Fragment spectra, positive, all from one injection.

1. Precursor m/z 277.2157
55.0547 (13, C4H7+), 57.0704 (8, C4H9+), 67.0546 (26, C5H7+), 69.0702 (16, C5H9+), 71.0859 (13, C5H11+), 79.0544 (33, C6H7+), 81.0701 (36, C6H9+), 83.0857 (13, C6H11+), 91.0542 (16, C7H7+), 93.0700 (62, C7H9+), 95.0856 (32, C7H11+), 99.0804 (8, C6H11O+), 105.0699 (18, C8H9+), 107.0856 (40, C8H11+), 109.1013 (15, C8H13+), 119.0856 (18, C9H11+), 121.1013 (32, C9H13+), 133.1013 (19, C10H13+), 135.1169 (34, C10H15+), 145.1013 (9, C11H13+), 147.1169 (17, C11H15+), 149.1326 (21, C11H17+), 151.1118 (12, C10H15O+), 161.1326 (14, C12H17+), 163.1118 (11, C11H15O+), 163.1482 (10, C12H19+), 259.2054 (13, C18H27O+), 277.2158 (100, C18H29O2+ (precursor))
Call: Ion formula C18H29O2+; adduct and structure open. It comes off at 3.9 min.

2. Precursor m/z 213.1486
55.0548 (14, C4H7+), 67.0546 (70, C5H7+), 69.0703 (23, C5H9+), 79.0545 (25, C6H7+), 81.0701 (100, C6H9+), 83.0494 (11, C5H7O+), 83.0857 (24, C6H11+), 91.0543 (17, C7H7+), 93.0700 (72, C7H9+), 95.0856 (33, C7H11+), 97.0649 (17, C6H9O+), 107.0856 (43, C8H11+), 109.1013 (11, C8H13+), 111.0442 (54, C6H7O2+), 111.0806 (14, C7H11O+), 117.0699 (13, C9H9+), 121.1013 (25, C9H13+), 125.0599 (12, C7H9O2+), 131.0856 (11, C10H11+), 133.1013 (18, C10H13+), 135.1170 (39, C10H15+), 145.1014 (14, C11H13+), 149.1327 (64, C11H17+), 159.1171 (24, C12H15+), 163.1119 (17, C11H15O+), 177.1276 (10, C12H17O+), 181.1225 (31, C11H17O2+), 195.1382 (16, C12H19O2+)
Call: Ion formula C12H21O3+; adduct and structure open. It comes off at 4.0 min.

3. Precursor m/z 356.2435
57.0340 (75, C3H5O+), 67.0546 (59, C5H7+), 79.0545 (51, C6H7+), 81.0701 (58, C6H9+), 83.0857 (36, C6H11+), 91.0543 (36, C7H7+), 93.0700 (62, C7H9+), 95.0856 (38, C7H11+), 97.0649 (100, C6H9O+), 97.1013 (59, C7H13+), 107.0493 (50, C7H7O+), 107.0856 (66, C8H11+), 109.0650 (42, C7H9O+), 109.1013 (37, C8H13+), 119.0857 (45, C9H11+), 121.0286 (44, C7H5O2+), 121.0650 (42, C8H9O+), 121.1013 (89, C9H13+), 123.0806 (51, C8H11O+), 125.0599 (78, C7H9O2+), 125.0963 (65, C8H13O+), 131.0858 (47, C10H11+), 135.0806 (49, C9H11O+), 147.1171 (50, C11H15+), 149.0964 (49, C10H13O+), 159.0807 (63, C11H11O+), 233.1540 (53), 289.1797 (71, C18H25O3+)
Call: Ion C19H34NO5+, likely [M+NH4]+ of C19H30O5; structure open. It comes off at 4.0 min.

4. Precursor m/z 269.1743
57.0703 (8, C4H9+), 73.0651 (5, C4H9O+), 83.0856 (3), 95.0856 (6, C7H11+), 107.0856 (4, C8H11+), 109.1012 (19, C8H13+), 111.0805 (3), 123.1168 (3), 125.0962 (4, C8H13O+), 135.0805 (11, C9H11O+), 135.1167 (3), 137.0962 (9, C9H13O+), 139.0754 (13, C8H11O2+), 149.1326 (12, C11H17+), 151.1482 (12, C11H19+), 153.0912 (2), 167.1431 (9, C11H19O+), 175.1482 (4, C13H19+), 191.1432 (7, C13H19O+), 193.1588 (8, C13H21O+), 195.1381 (100, C12H19O2+), 196.1413 (6), 237.1485 (4, C14H21O3+), 269.1743 (11, C15H25O4+ (precursor))
Call: Ion C15H25O4+, likely [M+H]+ of C15H24O4; structure open. It comes off at 4.0 min.

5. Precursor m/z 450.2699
55.0547 (14, C4H7+), 59.0496 (4, C3H7O+), 69.0338 (14, C4H5O+), 69.0702 (32, C5H9+), 73.0651 (6, C4H9O+), 83.0493 (71, C5H7O+), 84.0525 (2), 87.0442 (11, C4H7O2+), 97.0649 (39, C6H9O+), 101.0598 (41, C5H9O2+), 105.0546 (4), 115.0755 (100, C6H11O2+), 116.0786 (3), 119.0704 (6, C5H11O3+), 129.0912 (7, C7H13O2+), 133.0861 (8, C6H13O3+), 169.0861 (6, C9H13O3+), 183.1018 (10, C10H15O3+), 187.0965 (5, C9H15O4+), 197.1173 (8, C11H17O3+), 201.1121 (8, C10H17O4+), 215.1281 (9, C11H19O4+), 229.1435 (9, C12H21O4+), 233.1378 (3), 447.3467 (3)
Call: Ion C21H40NO9+, likely [M+NH4]+ of C21H36O9; structure open. It comes off at 3.9 min.

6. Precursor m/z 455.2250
67.0546 (2), 69.0703 (2), 81.0698 (3, C6H9+), 83.0857 (1), 93.0700 (2, C7H9+), 95.0856 (3, C7H11+), 101.0711 (1), 107.0858 (2, C8H11+), 109.1014 (2, C8H13+), 119.0860 (2), 121.1012 (2, C9H13+), 123.1165 (1), 133.1017 (2), 135.1169 (2), 141.0524 (6, C5H10NaO3+), 223.0943 (13, C10H16NaO4+), 237.1099 (41, C11H18NaO4+), 238.1132 (2), 241.1049 (39, C10H18NaO5+), 242.1094 (1), 337.1623 (42, C16H26NaO6+), 338.1669 (3), 341.1578 (16), 455.2255 (100, C21H36NaO9+ (precursor))
Call: Ion C21H36NaO9+, likely [M+Na]+ of C21H36O9; structure open. It comes off at 4.0 min.

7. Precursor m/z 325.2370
67.0546 (28, C5H7+), 71.0859 (58, C5H11+), 79.0545 (20, C6H7+), 81.0701 (28, C6H9+), 93.0700 (25, C7H9+), 95.0856 (31, C7H11+), 97.1012 (23, C7H13+), 99.0805 (53, C6H11O+), 105.0700 (17, C8H9+), 107.0856 (49, C8H11+), 109.1013 (21, C8H13+), 119.0857 (21, C9H11+), 121.1013 (23, C9H13+), 125.0962 (31, C8H13O+), 127.1118 (22, C8H15O+), 131.0856 (22, C10H11+), 133.1013 (39, C10H13+), 135.1169 (17, C10H15+), 141.0911 (18, C8H13O2+), 149.0963 (49, C10H13O+), 159.1170 (25, C12H15+), 161.0963 (29, C11H13O+), 177.1276 (34, C12H17O+), 203.1278 (21, C10H19O4+), 257.1900 (30, C18H25O+), 275.2004 (100, C18H27O2+), 289.2159 (22, C19H29O2+), 307.2263 (57, C19H31O3+)
Call: Ion C19H33O4+, likely [M+H]+ of C19H32O4; structure open. It comes off at 4.0 min.

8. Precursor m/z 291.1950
67.0546 (22, C5H7+), 69.0703 (17, C5H9+), 71.0859 (21, C5H11+), 79.0545 (18, C6H7+), 81.0702 (29, C6H9+), 91.0544 (17, C7H7+), 93.0700 (30, C7H9+), 95.0492 (17, C6H7O+), 95.0856 (23, C7H11+), 99.0806 (26, C6H11O+), 105.0701 (15, C8H9+), 107.0856 (24, C8H11+), 109.1014 (16, C8H13+), 119.0858 (21, C9H11+), 121.1015 (19, C9H13+), 131.0858 (17, C10H11+), 133.1013 (15, C10H13+), 135.0808 (13, C9H11O+), 135.1170 (15, C10H15+), 137.0962 (13, C9H13O+), 145.1015 (13, C11H13+), 147.1171 (16, C11H15+), 149.1330 (13, C11H17+), 175.1120 (14, C12H15O+), 193.1228 (13, C12H17O2+), 245.1903 (17), 273.1849 (34, C18H25O2+), 291.1952 (100, C18H27O3+ (precursor))
Call: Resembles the [M+H]+ spectrum of FA 18:4 (m/z 277.2162); the precursor differs by +O -H2. So [M+H]+ of C18H26O3. Reads as CH2 oxidized to a carbonyl. The formula is firmer than the structure. It comes off at 4.0 min.

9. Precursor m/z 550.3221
55.0548 (11, C4H7+), 69.0338 (6, C4H5O+), 69.0703 (28, C5H9+), 83.0494 (100, C5H7O+), 84.0527 (2), 87.0442 (2), 97.0650 (39, C6H9O+), 101.0599 (59, C5H9O2+), 115.0755 (30, C6H11O2+), 119.0706 (5, C5H11O3+), 169.0862 (3), 183.1019 (20, C10H15O3+), 187.0967 (3), 197.1175 (13, C11H17O3+), 201.1125 (12, C10H17O4+), 215.1282 (6, C11H19O4+), 219.1230 (4), 301.1638 (3), 315.1793 (2), 447.3472 (2)
Call: Ion C26H48NO11+, likely [M+NH4]+ of C26H44O11; structure open. Class: Carboxylic acids and derivatives. It comes off at 4.0 min.

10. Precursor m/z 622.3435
55.0548 (8, C4H7+), 69.0339 (14, C4H5O+), 83.0494 (100, C5H7O+), 84.0526 (2), 87.0442 (2), 101.0599 (39, C5H9O2+), 169.0861 (11, C9H13O3+), 183.1018 (18, C10H15O3+), 187.0967 (6, C9H15O4+), 201.1124 (6, C10H17O4+), 287.1487 (4)
Call: Ion C29H52NO13+, likely [M+NH4]+ of C29H48O13; structure open. Class: Carboxylic acids and derivatives. It comes off at 4.1 min.

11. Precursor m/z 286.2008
57.0703 (8, C4H9+), 69.0703 (9, C5H9+), 81.0701 (11, C6H9+), 83.0857 (6, C6H11+), 85.1012 (5, C6H13+), 93.0699 (6, C7H9+), 95.0856 (12, C7H11+), 107.0856 (6, C8H11+), 109.1013 (16, C8H13+), 113.0962 (5, C7H13O+), 119.0857 (6, C9H11+), 121.1015 (7, C9H13+), 123.1168 (7, C9H15+), 135.0806 (10, C9H11O+), 137.0964 (7, C9H13O+), 139.0756 (8, C8H11O2+), 149.1327 (8, C11H17+), 151.1480 (6, C11H19+), 191.1433 (5, C13H19O+), 193.1587 (8, C13H21O+), 195.1382 (100, C12H19O2+), 196.1417 (6), 237.1483 (6, C14H21O3+), 251.2016 (5), 253.0861 (6), 255.1599 (6, C14H23O4+), 269.1748 (85, C15H25O4+), 270.1789 (7)
Call: Ion C15H28NO4+, likely [M+NH4]+ of C15H24O4; structure open. It comes off at 4.0 min.

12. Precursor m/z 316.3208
55.0548 (1, C4H7+), 57.0704 (10, C4H9+), 67.0546 (2, C5H7+), 69.0703 (3, C5H9+), 70.0655 (5), 71.0859 (6, C5H11+), 81.0701 (4, C6H9+), 83.0856 (2, C6H11+), 85.1013 (4, C6H13+), 88.0758 (14), 90.0549 (1), 93.0700 (1, C7H9+), 95.0857 (4, C7H11+), 97.0649 (1), 97.1013 (2, C7H13+), 106.0864 (31), 107.0847 (1), 109.1013 (3, C8H13+), 111.1168 (1), 119.0858 (1), 121.1013 (2, C9H13+), 123.1169 (2, C9H15+), 127.1116 (1), 133.1013 (1), 135.1169 (1), 147.1169 (1), 298.3094 (1), 316.3212 (100, C19H42NO2+ (precursor))
Call: Ion formula C19H42NO2+; adduct and structure open. Class: Fatty Acyls. It comes off at 4.1 min.

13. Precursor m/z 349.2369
57.0340 (23, C3H5O+), 67.0546 (23, C5H7+), 69.0702 (17, C5H9+), 71.0858 (20, C5H11+), 79.0545 (22, C6H7+), 81.0701 (60, C6H9+), 83.0857 (14, C6H11+), 91.0543 (22, C7H7+), 93.0700 (32, C7H9+), 95.0856 (37, C7H11+), 99.0804 (13, C6H11O+), 105.0699 (27, C8H9+), 107.0855 (19, C8H11+), 109.0649 (39, C7H9O+), 109.1012 (15, C8H13+), 119.0856 (35, C9H11+), 121.1012 (18, C9H13+), 131.0857 (17, C10H11+), 133.1012 (28, C10H13+), 145.1013 (19, C11H13+), 147.1169 (20, C11H15+), 151.1119 (90, C10H15O+), 152.1152 (18), 159.1171 (19, C12H15+), 219.1747 (29, C15H23O+), 275.2001 (46, C18H27O2+), 293.2108 (41, C18H29O3+), 349.2355 (100, C21H33O4+ (precursor))
Call: Ion formula C21H33O4+; adduct and structure open. It comes off at 3.9 min.

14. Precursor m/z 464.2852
55.0548 (9, C4H7+), 59.0496 (3), 59.0609 (4), 69.0339 (6, C4H5O+), 69.0703 (52, C5H9+), 73.0651 (5, C4H9O+), 83.0494 (25, C5H7O+), 87.0442 (6, C4H7O2+), 97.0649 (66, C6H9O+), 101.0599 (16, C5H9O2+), 105.0548 (2), 115.0755 (100, C6H11O2+), 116.0788 (3), 119.0708 (2), 129.0911 (22, C7H13O2+), 133.0860 (8, C6H13O3+), 169.0860 (2), 183.1018 (6, C10H15O3+), 197.1174 (8, C11H17O3+), 201.1120 (5, C10H17O4+), 211.1331 (10, C12H19O3+), 215.1279 (4, C11H19O4+), 229.1437 (11, C12H21O4+), 247.1547 (3), 447.3461 (2)
Call: Ion C22H42NO9+, likely [M+NH4]+ of C22H38O9; structure open. It comes off at 4.1 min.

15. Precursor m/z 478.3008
55.0547 (3), 69.0702 (49, C5H9+), 83.0493 (16, C5H7O+), 97.0649 (71, C6H9O+), 101.0598 (14, C5H9O2+), 115.0754 (100, C6H11O2+), 116.0787 (2), 119.0703 (3), 133.0860 (4), 197.1173 (8, C11H17O3+), 211.1330 (17, C12H19O3+), 215.1280 (9, C11H19O4+), 229.1436 (11, C12H21O4+), 247.1538 (2), 447.3472 (2)
Call: Ion C23H44NO9+, likely [M+NH4]+ of C23H40O9; structure open. Class: Carboxylic acids and derivatives. It comes off at 4.0 min.

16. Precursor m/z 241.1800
55.0548 (3), 57.0704 (3), 67.0546 (16, C5H7+), 69.0702 (5, C5H9+), 71.0495 (100, C4H7O+), 79.0545 (8, C6H7+), 81.0701 (34, C6H9+), 83.0857 (6, C6H11+), 85.0649 (6, C5H9O+), 91.0543 (5, C7H7+), 93.0700 (21, C7H9+), 95.0856 (19, C7H11+), 97.0649 (5, C6H9O+), 99.0806 (2), 105.0700 (3), 107.0856 (8, C8H11+), 109.1013 (3), 111.0806 (3), 117.0699 (7, C9H9+), 121.1013 (5, C9H13+), 131.0857 (8, C10H11+), 133.1013 (8), 135.1169 (19, C10H15+), 149.1327 (13, C11H17+), 159.1171 (22, C12H15+), 163.1486 (2), 177.1276 (10, C12H17O+), 209.1538 (3)
Call: Ion formula C14H25O3+; adduct and structure open. It comes off at 4.0 min.

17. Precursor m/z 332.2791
55.0548 (5, C4H7+), 57.0340 (4), 57.0704 (7, C4H9+), 67.0546 (6, C5H7+), 69.0702 (9, C5H9+), 74.0603 (44, C3H8NO+), 81.0701 (10, C6H9+), 83.0857 (7, C6H11+), 91.0542 (4, C7H7+), 92.0706 (87, C3H10NO2+), 93.0696 (5, C7H9+), 95.0856 (9, C7H11+), 97.0648 (4), 97.1013 (6, C7H13+), 102.0550 (8, C4H8NO2+), 107.0855 (6, C8H11+), 109.1012 (7, C8H13+), 115.0755 (5, C6H11O2+), 121.1012 (5, C9H13+), 123.1167 (6, C9H15+), 135.1168 (4, C10H15+), 154.0167 (5), 276.0531 (9), 279.2313 (6, C18H31O2+), 296.2581 (21, C18H34NO2+), 314.2684 (100, C18H36NO3+), 315.2718 (12), 332.2797 (25, C18H38NO4+ (precursor))
Call: Ion C18H38NO4+, likely [M+H]+ of C18H37NO4; structure open. It comes off at 4.1 min.

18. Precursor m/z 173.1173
55.0548 (4, C4H7+), 57.0340 (3), 59.0497 (5, C3H7O+), 67.0546 (84, C5H7+), 68.0580 (2), 71.0496 (3), 81.0701 (8, C6H9+), 83.0857 (9, C6H11+), 85.0649 (3), 90.9034 (2), 91.0543 (4), 93.0701 (3), 95.0857 (6, C7H11+), 100.1120 (2), 109.1014 (100, C8H13+), 110.1047 (5), 111.0807 (3), 119.0857 (6, C9H11+), 122.0192 (3), 131.9301 (3), 137.0963 (4), 149.9406 (6), 150.0144 (5), 155.1069 (5, C9H15O2+), 173.1182 (10, C9H17O3+ (precursor))
Call: Ion formula C9H17O3+; adduct and structure open. It comes off at 4.0 min.

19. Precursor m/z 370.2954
57.0339 (35, C3H5O+), 57.0704 (29, C4H9+), 67.0545 (55, C5H7+), 69.0702 (54, C5H9+), 76.0396 (44), 81.0700 (96, C6H9+), 83.0858 (43, C6H11+), 93.0699 (66, C7H9+), 95.0855 (100, C7H11+), 97.1014 (43, C7H13+), 99.0804 (30, C6H11O+), 101.0709 (35), 105.0699 (32, C8H9+), 107.0856 (80, C8H11+), 109.1013 (69, C8H13+), 119.0856 (37, C9H11+), 121.1013 (50, C9H13+), 123.1170 (33, C9H15+), 125.0960 (44, C8H13O+), 133.1015 (41, C10H13+), 135.1168 (48, C10H15+), 137.0597 (30, C8H9O2+), 137.0960 (34, C9H13O+), 147.1170 (43, C11H15+), 151.1119 (31, C10H15O+), 159.1166 (94, C12H15+), 229.1954 (40), 307.2260 (34, C19H31O3+)
Call: Ion formula C21H40NO4+; adduct and structure open. It comes off at 4.1 min.

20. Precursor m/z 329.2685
55.0184 (15, C3H3O+), 57.0340 (36, C3H5O+), 57.0704 (68, C4H9+), 67.0546 (35, C5H7+), 69.0702 (33, C5H9+), 71.0495 (53, C4H7O+), 75.0443 (20, C3H7O2+), 81.0701 (77, C6H9+), 83.0857 (28, C6H11+), 85.0649 (71, C5H9O+), 93.0700 (20, C7H9+), 95.0856 (100, C7H11+), 97.0649 (39, C6H9O+), 97.1013 (16, C7H13+), 99.0805 (57, C6H11O+), 107.0856 (18, C8H11+), 109.1013 (41, C8H13+), 113.0962 (54, C7H13O+), 121.1013 (26, C9H13+), 123.1169 (21, C9H15+), 125.0963 (13, C8H13O+), 135.1169 (25, C10H15+), 137.1327 (22, C10H17+), 149.1327 (26, C11H17+), 163.1483 (18, C12H19+), 219.2111 (28, C16H27+), 237.2215 (48, C16H29O+), 255.2320 (17, C16H31O2+)
Call: Ion C19H37O4+, likely [M+H]+ of C19H36O4; structure open. It comes off at 4.1 min.

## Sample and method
Source given for the study: environmental samples
MS platform: Q Exactive
Preparation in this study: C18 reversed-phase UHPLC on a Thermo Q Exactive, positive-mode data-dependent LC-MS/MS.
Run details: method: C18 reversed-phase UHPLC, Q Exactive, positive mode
Title: EMP 500 Metabolomics
Keywords: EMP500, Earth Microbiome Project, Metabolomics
